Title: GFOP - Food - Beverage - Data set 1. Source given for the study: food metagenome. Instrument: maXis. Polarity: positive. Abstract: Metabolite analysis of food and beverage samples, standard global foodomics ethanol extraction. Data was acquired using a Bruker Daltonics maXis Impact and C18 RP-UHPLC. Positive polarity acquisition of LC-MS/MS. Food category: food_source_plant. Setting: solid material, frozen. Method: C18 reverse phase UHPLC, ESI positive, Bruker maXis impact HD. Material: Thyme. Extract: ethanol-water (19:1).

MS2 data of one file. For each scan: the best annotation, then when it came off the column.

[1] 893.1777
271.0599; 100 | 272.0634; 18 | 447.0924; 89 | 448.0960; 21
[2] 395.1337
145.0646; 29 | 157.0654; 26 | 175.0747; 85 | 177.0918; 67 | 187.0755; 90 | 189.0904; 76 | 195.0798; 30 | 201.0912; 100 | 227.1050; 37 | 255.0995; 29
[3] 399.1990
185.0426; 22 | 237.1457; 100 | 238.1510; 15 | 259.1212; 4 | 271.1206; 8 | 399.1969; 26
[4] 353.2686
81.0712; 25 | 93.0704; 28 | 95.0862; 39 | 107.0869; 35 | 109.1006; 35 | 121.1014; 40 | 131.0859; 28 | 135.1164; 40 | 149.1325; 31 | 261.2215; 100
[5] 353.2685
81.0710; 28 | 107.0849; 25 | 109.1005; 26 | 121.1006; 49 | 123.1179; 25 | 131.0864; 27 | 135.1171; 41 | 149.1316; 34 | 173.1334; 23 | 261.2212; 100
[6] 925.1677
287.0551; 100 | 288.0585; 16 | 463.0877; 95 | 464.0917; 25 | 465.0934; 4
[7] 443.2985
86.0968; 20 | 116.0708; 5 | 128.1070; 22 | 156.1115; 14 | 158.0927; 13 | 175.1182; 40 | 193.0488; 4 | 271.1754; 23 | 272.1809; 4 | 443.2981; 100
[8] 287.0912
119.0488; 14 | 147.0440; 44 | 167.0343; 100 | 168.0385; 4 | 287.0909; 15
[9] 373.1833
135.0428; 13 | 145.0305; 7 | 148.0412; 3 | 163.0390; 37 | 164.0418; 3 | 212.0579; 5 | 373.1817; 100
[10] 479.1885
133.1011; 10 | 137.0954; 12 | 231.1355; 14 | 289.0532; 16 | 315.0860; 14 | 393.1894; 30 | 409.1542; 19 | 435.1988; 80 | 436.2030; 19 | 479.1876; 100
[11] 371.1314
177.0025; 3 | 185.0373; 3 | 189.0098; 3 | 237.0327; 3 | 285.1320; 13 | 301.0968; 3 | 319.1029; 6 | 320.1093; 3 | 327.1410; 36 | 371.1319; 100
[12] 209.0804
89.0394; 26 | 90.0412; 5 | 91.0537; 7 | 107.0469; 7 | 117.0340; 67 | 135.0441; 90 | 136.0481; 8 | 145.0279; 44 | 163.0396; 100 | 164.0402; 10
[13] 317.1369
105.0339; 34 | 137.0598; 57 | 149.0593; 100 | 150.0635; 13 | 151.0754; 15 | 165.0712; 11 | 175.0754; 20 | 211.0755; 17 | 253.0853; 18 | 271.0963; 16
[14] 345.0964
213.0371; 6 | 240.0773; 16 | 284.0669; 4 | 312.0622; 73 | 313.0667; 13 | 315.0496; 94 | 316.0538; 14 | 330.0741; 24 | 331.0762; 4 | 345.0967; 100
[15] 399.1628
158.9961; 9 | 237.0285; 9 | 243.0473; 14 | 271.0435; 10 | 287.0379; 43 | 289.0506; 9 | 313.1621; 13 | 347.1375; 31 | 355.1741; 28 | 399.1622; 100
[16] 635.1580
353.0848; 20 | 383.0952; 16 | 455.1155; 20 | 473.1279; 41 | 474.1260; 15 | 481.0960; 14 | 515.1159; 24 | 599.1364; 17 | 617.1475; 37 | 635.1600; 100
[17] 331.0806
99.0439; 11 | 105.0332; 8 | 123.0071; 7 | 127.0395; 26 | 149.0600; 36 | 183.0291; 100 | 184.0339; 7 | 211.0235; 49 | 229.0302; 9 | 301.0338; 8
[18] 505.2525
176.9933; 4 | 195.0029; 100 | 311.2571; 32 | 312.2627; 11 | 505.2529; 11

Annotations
1 (893.1777): The ion is C42H37O22+. It comes off at 4.09 min.
Peak formulas, by exact mass: m/z 271.0599 C15H11O5+; m/z 447.0924 C21H19O11+
2 (395.1337): Likely formula C19H22O9 ([M+H]+, ion C19H23O9+). It comes off at 4.50 min.
Peak formulas, by exact mass: m/z 145.0646 C10H9O+; m/z 157.0654 C11H9O+; m/z 175.0747 C11H11O2+; m/z 177.0918 C11H13O2+; m/z 187.0755 C12H11O2+; m/z 189.0904 C12H13O2+; m/z 195.0798 C14H11O+; m/z 201.0912 C13H13O2+
3 (399.1990): Likely formula C18H32O8 ([M+Na]+, ion C18H32NaO8+). It comes off at 4.54 min.
Peak formulas, by exact mass: m/z 185.0426 C6H10NaO5+; m/z 237.1457 C12H22NaO3+; m/z 399.1969 C18H32NaO8+ precursor
4 (353.2686): [M+H]+ of MG 18:3, C21H36O4. It comes off at 6.78 min.
Peak formulas, by exact mass: m/z 93.0704 C7H9+; m/z 95.0862 C7H11+; m/z 109.1006 C8H13+; m/z 121.1014 C9H13+; m/z 131.0859 C10H11+; m/z 135.1164 C10H15+; m/z 149.1325 C11H17+; m/z 261.2215 C18H29O+ (C3H8O3 lost)
5 (353.2685): The ion is C21H37O4+. Class: Fatty Acyls. It comes off at 6.35 min.
Peak formulas, by exact mass: m/z 107.0849 C8H11+; m/z 109.1005 C8H13+; m/z 121.1006 C9H13+; m/z 123.1179 C9H15+; m/z 131.0864 C10H11+; m/z 135.1171 C10H15+; m/z 173.1334 C13H17+; m/z 261.2212 C18H29O+ (C3H8O3 lost)
6 (925.1677): The ion is C42H37O24+. Class: Flavonoids. It comes off at 3.85 min.
Peak formulas, by exact mass: m/z 287.0551 C15H11O6+; m/z 463.0877 C21H19O12+
7 (443.2985): Likely formula C20H38N6O5 ([M+H]+, ion C20H39N6O5+). Class: Polypeptides. It comes off at 3.51 min.
Peak formulas, by exact mass: m/z 86.0968 C5H12N+; m/z 116.0708 C5H10NO2+; m/z 128.1070 C7H14NO+; m/z 158.0927 C6H12N3O2+; m/z 175.1182 C6H15N4O2+; m/z 193.0488 C10H9O4+; m/z 443.2981 C20H39N6O5+ precursor
Structure candidates for C20H38N6O5 [M+H]+, most likely first: Leupeptin acid, CC(=O)NC(CC(C)C)C(=O)NC(CC(C)C)C(=O)NC(CCCN=C(N)N)C(=O)O: 0.19; CCC(C)C(NC(C)=O)C(=O)NC(CC(C)C)C(=O)NC(CCCN=C(N)N)C(=O)O (in silico): 0.07; none of these: 0.74
8 (287.0912): [M+H]+ of Sakuranetin (C16H14O5); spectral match. c1c(OC)cc2c(c1O)C(=O)CC(c1ccc(O)cc1)O2. Compound class: Phenylpropanoids and polyketides / Flavonoids. It comes off at 5.72 min.
Peak formulas, by exact mass: m/z 119.0488 C8H7O+; m/z 147.0440 C9H7O2+; m/z 167.0343 C8H7O4+; m/z 287.0909 C16H15O5+ precursor
9 (373.1833): The ion is C16H30NaO8+. Another ion of the same compound would help confirm this. It comes off at 3.10 min.
Peak formulas, by exact mass: m/z 163.0390 C9H7O3+; m/z 373.1817 C16H30NaO8+ precursor
10 (479.1885): Likely formula C22H32O10 ([M+Na]+, ion C22H32NaO10+). It comes off at 4.34 min.
Peak formulas, by exact mass: m/z 133.1011 C10H13+; m/z 137.0954 C9H13O+; m/z 231.1355 C13H20NaO2+; m/z 289.0532 C9H14NaO9+; m/z 393.1894 C19H30NaO7+ (C3H2O3 lost); m/z 435.1988 C21H32NaO8+ (CO2 lost); m/z 479.1876 C22H32NaO10+ precursor
Structure candidates for C22H32O10 [M+Na]+, most likely first: CC1=CC(=O)CC(C)(C)C1C=CC(C)OC1OC(COC(=O)CC(=O)O)C(O)C(O)C1O (in silico): 0.19; none of these: 0.81
11 (371.1314): Likely formula C15H24O9 ([M+Na]+, ion C15H24NaO9+). It comes off at 4.01 min.
Peak formulas, by exact mass: m/z 177.0025 C5H5O7+; m/z 285.1320 C12H22NaO6+ (C3H2O3 lost); m/z 319.1029 C13H19O9+ (C2H5Na lost); m/z 327.1410 C14H24NaO7+ (CO2 lost); m/z 371.1319 C15H24NaO9+ precursor
Structure candidates for C15H24O9 [M+Na]+, most likely first: CCC=CCCOC1OC(COC(=O)CC(=O)O)C(O)C(O)C1O: 0.43; none of these: 0.57
12 (209.0804): C11H12O4, [M+H]+: Ethyl caffeate or an isomer (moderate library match). CCOC(=O)C=Cc1ccc(O)c(O)c1. It comes off at 4.64 min.
Peak formulas, by exact mass: m/z 89.0394 C7H5+; m/z 117.0340 C8H5O+ (C3H8O3 lost); m/z 135.0441 C8H7O2+ (C3H6O2 lost); m/z 145.0279 C9H5O2+ (C2H8O2 lost); m/z 163.0396 C9H7O3+ (C2H6O lost)
13 (317.1369): Likely formula C18H20O5 ([M+H]+, ion C18H21O5+). It comes off at 3.48 min.
Peak formulas, by exact mass: m/z 105.0339 C7H5O+; m/z 137.0598 C8H9O2+; m/z 149.0593 C9H9O2+; m/z 151.0754 C9H11O2+; m/z 175.0754 C11H11O2+; m/z 211.0755 C14H11O2+; m/z 253.0853 C16H13O3+ (C2H8O2 lost); m/z 271.0963 C16H15O4+ (C2H6O lost)
14 (345.0964): Tentative: Nevadensin (C18H16O7, [M+H]+), COc1ccc(-c2cc(=O)c3c(O)c(OC)c(O)c(OC)c3o2)cc1, or a close isomer. (Phenylpropanoids and polyketides / Flavonoids). It comes off at 5.79 min.
Peak formulas, by exact mass: m/z 312.0622 C17H12O6+•; m/z 315.0496 C16H11O7+ (C2H6 lost); m/z 330.0741 C17H14O7+•; m/z 345.0967 C18H17O7+ precursor
15 (399.1628): Likely formula C17H28O9 ([M+Na]+, ion C17H28NaO9+). It comes off at 4.79 min.
Peak formulas, by exact mass: m/z 243.0473 C8H12NaO7+; m/z 271.0435 C9H12NaO8+; m/z 287.0379 C9H12NaO9+; m/z 313.1621 C14H26NaO6+ (C3H2O3 lost); m/z 355.1741 C16H28NaO7+ (CO2 lost); m/z 399.1622 C17H28NaO9+ precursor
16 (635.1580): Likely formula C27H32O16 ([M+Na]+, ion C27H32NaO16+). It comes off at 2.91 min.
Peak formulas, by exact mass: m/z 353.0848 C14H18NaO9+; m/z 383.0952 C15H20NaO10+; m/z 455.1155 C18H24NaO12+; m/z 515.1159 C23H24NaO12+; m/z 617.1475 C27H30NaO15+ (H2O lost); m/z 635.1600 C27H32NaO16+ precursor
Structure candidates for C27H32O16 [M+Na]+, most likely first: O=C1CC(O)(c2ccc(O)cc2)Oc2c1c(O)c(C1OC(CO)C(O)C(O)C1O)c(O)c2C1OC(CO)C(O)C(O)C1O: 0.08; O=C(CC(=O)c1c(O)c(C2OC(CO)C(O)C(O)C2O)c(O)c(C2OC(CO)C(O)C(O)C2O)c1O)c1ccc(O)cc1: 0.06; none of these: 0.86
17 (331.0806): The ion is C17H15O7+. It comes off at 5.39 min.
Peak formulas, by exact mass: m/z 99.0439 C5H7O2+; m/z 105.0332 C7H5O+; m/z 127.0395 C6H7O3+; m/z 149.0600 C9H9O2+; m/z 183.0291 C8H7O5+; m/z 211.0235 C9H7O6+; m/z 301.0338 C15H9O7+ (C2H6 lost)
18 (505.2525): Likely formula C22H43O9P ([M+Na]+, ion C22H43NaO9P+). Class: Glycerophospholipids. It comes off at 6.90 min.
Peak formulas, by exact mass: m/z 176.9933 C3H7NaO5P+; m/z 195.0029 C3H9NaO6P+; m/z 505.2529 C22H43NaO9P+ precursor
